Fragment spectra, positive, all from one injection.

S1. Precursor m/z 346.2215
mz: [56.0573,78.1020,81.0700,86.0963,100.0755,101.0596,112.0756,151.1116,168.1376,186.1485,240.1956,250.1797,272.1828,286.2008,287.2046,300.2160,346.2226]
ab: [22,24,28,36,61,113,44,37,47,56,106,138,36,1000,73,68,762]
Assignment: Ion C17H32NO6+, likely [M+H]+ of C17H31NO6; structure open. (p = 0.74). Retention time: 181 s.
Fragment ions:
100.0755: C5H10NO+
101.0596: C5H9O2+
112.0756: C6H10NO+
168.1376: C10H18NO+ (C7H14O5 lost)
186.1485: C10H20NO2+ (C7H12O4 lost)
240.1956: C14H26NO2+ (C3H6O4 lost)
250.1797: C15H24NO2+ (C2H8O4 lost)
286.2008: C15H28NO4+ (C2H4O2 lost)
300.2160: C16H30NO4+ (CH2O2 lost)
346.2226: precursor

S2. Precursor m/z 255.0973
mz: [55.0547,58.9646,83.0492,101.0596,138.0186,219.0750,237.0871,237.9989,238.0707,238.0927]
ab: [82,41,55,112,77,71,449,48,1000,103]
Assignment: Ion formula C11H15N2O5+; adduct and structure open. (p = 1.00). Retention time: 129 s.
Fragment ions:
55.0547: C4H7+
83.0492: C5H7O+ (C6H8N2O4 lost)
101.0596: C5H9O2+ (C6H6N2O3 lost)
138.0186: C6H4NO3+ (C5H11NO2 lost)
237.0871: C11H13N2O4+ (H2O lost)
238.0707: C11H12NO5+ (NH3 lost)

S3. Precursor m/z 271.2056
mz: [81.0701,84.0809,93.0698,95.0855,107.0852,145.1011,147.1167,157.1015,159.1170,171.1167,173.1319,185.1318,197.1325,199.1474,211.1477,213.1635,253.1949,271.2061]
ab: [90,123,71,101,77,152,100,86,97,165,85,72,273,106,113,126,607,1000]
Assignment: The ion is best explained as C19H27O+. Retention time: 162 s.
Fragment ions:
81.0701: C6H9+ (C13H18O lost)
93.0698: C7H9+ (C12H18O lost)
95.0855: C7H11+ (C12H16O lost)
107.0852: C8H11+ (C11H16O lost)
145.1011: C11H13+ (C8H14O lost)
147.1167: C11H15+ (C8H12O lost)
157.1015: C12H13+ (C7H14O lost)
159.1170: C12H15+ (C7H12O lost)
171.1167: C13H15+ (C6H12O lost)
173.1319: C13H17+ (C6H10O lost)
185.1318: C14H17+ (C5H10O lost)
197.1325: C15H17+ (C4H10O lost)
199.1474: C15H19+ (C4H8O lost)
211.1477: C16H19+ (C3H8O lost)
213.1635: C16H21+ (C3H6O lost)
253.1949: C19H25+ (H2O lost)
271.2061: precursor

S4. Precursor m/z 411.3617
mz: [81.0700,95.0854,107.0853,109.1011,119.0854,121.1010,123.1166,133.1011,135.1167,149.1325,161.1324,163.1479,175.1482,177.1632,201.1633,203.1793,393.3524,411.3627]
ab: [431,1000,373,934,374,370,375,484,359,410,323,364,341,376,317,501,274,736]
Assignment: Ion C29H47O+, likely [M+H]+ of C29H46O; structure open. (p = 0.80). Retention time: 473 s.
Fragment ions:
81.0700: C6H9+
95.0854: C7H11+
107.0853: C8H11+
109.1011: C8H13+
119.0854: C9H11+
121.1010: C9H13+
123.1166: C9H15+
133.1011: C10H13+
135.1167: C10H15+
149.1325: C11H17+
161.1324: C12H17+
163.1479: C12H19+
175.1482: C13H19+
177.1632: C13H21+
201.1633: C15H21+
203.1793: C15H23+
393.3524: C29H45+ (H2O lost)
411.3627: precursor
Chance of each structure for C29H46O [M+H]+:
CC1(C)CCC2CCC3(C)C(=CCC4C5(C)CCC(=O)C(C)(C)C5CCC43C)C2C1, p=12%
none of these, p=88%

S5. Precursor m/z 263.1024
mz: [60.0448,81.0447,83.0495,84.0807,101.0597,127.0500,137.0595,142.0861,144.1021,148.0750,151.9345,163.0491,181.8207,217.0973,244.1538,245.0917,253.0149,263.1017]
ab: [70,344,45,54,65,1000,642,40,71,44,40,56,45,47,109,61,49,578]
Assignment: Ion C13H15N2O4+, likely [M+H]+ of C13H14N2O4; structure open. (p = 0.83). Retention time: 31 s.
Fragment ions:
60.0448: C2H6NO+
81.0447: C4H5N2+ (C9H10O4 lost)
84.0807: C5H10N+ (C8H5NO4 lost)
101.0597: C5H9O2+ (C8H6N2O2 lost)
127.0500: C5H7N2O2+ (C8H8O2 lost)
137.0595: C8H9O2+ (C5H6N2O2 lost)
142.0861: C7H12NO2+ (C6H3NO2 lost)
148.0750: C9H10NO+ (C4H5NO3 lost)
163.0491: C8H7N2O2+ (C5H8O2 lost)
217.0973: C12H13N2O2+ (CH2O2 lost)
245.0917: C13H13N2O3+ (H2O lost)
263.1017: precursor

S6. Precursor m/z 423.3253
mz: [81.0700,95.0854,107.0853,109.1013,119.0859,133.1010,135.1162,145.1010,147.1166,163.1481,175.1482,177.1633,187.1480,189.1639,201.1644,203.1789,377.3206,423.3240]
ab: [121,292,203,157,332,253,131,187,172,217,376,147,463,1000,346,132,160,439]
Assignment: Ion formula C29H43O2+; adduct and structure open. Likely class: Prenol lipids. (p = 1.00). Retention time: 454 s.
Fragment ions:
81.0700: C6H9+
95.0854: C7H11+
107.0853: C8H11+
109.1013: C8H13+
119.0859: C9H11+
133.1010: C10H13+
135.1162: C10H15+
145.1010: C11H13+
147.1166: C11H15+
163.1481: C12H19+
175.1482: C13H19+
177.1633: C13H21+
187.1480: C14H19+
189.1639: C14H21+
201.1644: C15H21+
203.1789: C15H23+
377.3206: C28H41+ (CH2O2 lost)
423.3240: precursor

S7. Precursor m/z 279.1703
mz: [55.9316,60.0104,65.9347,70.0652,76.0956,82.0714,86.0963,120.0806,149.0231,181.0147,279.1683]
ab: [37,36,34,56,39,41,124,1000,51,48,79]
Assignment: Ion C15H23N2O3+, likely [M+H]+ of C15H22N2O3; structure open. Likely class: Carboxylic acids and derivatives. (p = 0.97). Retention time: 145 s.
Fragment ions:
70.0652: C4H8N+
86.0963: C5H12N+ (C10H11NO3 lost)
120.0806: C8H10N+ (C7H13NO3 lost)
149.0231: C8H5O3+ (C7H18N2 lost)
279.1683: precursor

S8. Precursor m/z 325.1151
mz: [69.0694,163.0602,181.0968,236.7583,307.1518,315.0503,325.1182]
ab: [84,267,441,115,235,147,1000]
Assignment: Ion formula C16H18N2NaO4+; adduct and structure open. Another ion of the same compound would help confirm this. (p = 0.97). Retention time: 160 s.
Fragment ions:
69.0694: C5H9+
181.0968: C9H13N2O2+ (C7H5NaO2 lost)
325.1182: precursor

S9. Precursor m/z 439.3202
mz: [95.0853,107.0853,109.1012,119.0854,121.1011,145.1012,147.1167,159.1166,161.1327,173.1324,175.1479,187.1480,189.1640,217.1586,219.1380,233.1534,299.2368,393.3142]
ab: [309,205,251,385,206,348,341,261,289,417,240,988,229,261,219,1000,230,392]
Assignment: Level 3: related to the [M+H-H2O]+ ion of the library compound, CC(=CCCC(C)C1CCC2(C)C3=CCC4C(C)(C)C(=O)CCC4(C)C3CCC12C)C(=O)O, with +O -CH2 (+1.9793 Da). Ion formula C29H43O3+. The scaffold is a hypothesis. Retention time: 372 s.
Fragment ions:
95.0853: C7H11+
107.0853: C8H11+
109.1012: C8H13+
119.0854: C9H11+
121.1011: C9H13+
145.1012: C11H13+
147.1167: C11H15+
159.1166: C12H15+
161.1327: C12H17+
173.1324: C13H17+
175.1479: C13H19+
187.1480: C14H19+
189.1640: C14H21+
217.1586: C15H21O+

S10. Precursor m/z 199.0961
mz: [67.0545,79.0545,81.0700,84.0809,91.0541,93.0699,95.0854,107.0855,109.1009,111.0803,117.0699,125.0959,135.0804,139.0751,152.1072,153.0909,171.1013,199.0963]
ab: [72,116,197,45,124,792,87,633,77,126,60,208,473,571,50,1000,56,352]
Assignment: Ion C10H15O4+, likely [M+H]+ of C10H14O4; structure open. (p = 0.80). Retention time: 146 s.
Fragment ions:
67.0545: C5H7+ (C5H8O4 lost)
79.0545: C6H7+ (C4H8O4 lost)
81.0700: C6H9+ (C4H6O4 lost)
91.0541: C7H7+ (C3H8O4 lost)
93.0699: C7H9+ (C3H6O4 lost)
95.0854: C7H11+ (C3H4O4 lost)
107.0855: C8H11+ (C2H4O4 lost)
109.1009: C8H13+ (C2H2O4 lost)
111.0803: C7H11O+ (C3H4O3 lost)
117.0699: C9H9+ (CH6O4 lost)
125.0959: C8H13O+ (C2H2O3 lost)
135.0804: C9H11O+ (CH2O2 + H2O lost)
139.0751: C8H11O2+ (C2H4O2 lost)
153.0909: C9H13O2+ (CH2O2 lost)
171.1013: C9H15O3+ (CO lost)
199.0963: precursor

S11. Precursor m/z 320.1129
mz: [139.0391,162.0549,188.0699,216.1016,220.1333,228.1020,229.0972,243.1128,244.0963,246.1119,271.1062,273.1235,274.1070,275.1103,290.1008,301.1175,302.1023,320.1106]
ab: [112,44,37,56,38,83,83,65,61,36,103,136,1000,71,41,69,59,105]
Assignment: Ion C16H18NO6+, likely [M+H]+ of C16H17NO6; structure open. (p = 0.81). Retention time: 152 s.
Fragment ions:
139.0391: C7H7O3+ (C9H11NO3 lost)
162.0549: C9H8NO2+ (C7H10O4 lost)
216.1016: C13H14NO2+ (C3H4O4 lost)
228.1020: C14H14NO2+ (C2H4O4 lost)
244.0963: C14H14NO3+ (C2H4O3 lost)
274.1070: C15H16NO4+ (CH2O2 lost)
302.1023: C16H16NO5+ (H2O lost)
320.1106: precursor

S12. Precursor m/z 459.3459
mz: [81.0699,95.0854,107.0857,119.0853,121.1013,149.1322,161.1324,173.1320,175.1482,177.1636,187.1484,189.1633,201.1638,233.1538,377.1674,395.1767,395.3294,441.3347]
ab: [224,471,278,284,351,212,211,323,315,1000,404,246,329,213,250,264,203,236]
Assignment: Ion C29H47O4+, likely [M+H]+ of C29H46O4; structure open. Likely class: Prenol lipids. (p = 0.95). Retention time: 348 s.
Fragment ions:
81.0699: C6H9+
95.0854: C7H11+
107.0857: C8H11+
119.0853: C9H11+
121.1013: C9H13+
149.1322: C11H17+
161.1324: C12H17+
173.1320: C13H17+
175.1482: C13H19+
177.1636: C13H21+
187.1484: C14H19+
189.1633: C14H21+
201.1638: C15H21+
233.1538: C15H21O2+
395.3294: C28H43O+ (CH2O2 + H2O lost)
441.3347: C29H45O3+ (H2O lost)

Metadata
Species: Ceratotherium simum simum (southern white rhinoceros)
Instrument: Q Exactive
Health: healthy
Latitude and longitude as deposited: 32.88 N, 117.23 W
Material: feces
Setting: zoo
Sex: female
Method: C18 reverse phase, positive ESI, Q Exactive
Extract: methanol-water (1:1)
Project: SD Zoo - Rhino fecal samples 2019
Keywords: Rhino, fecal
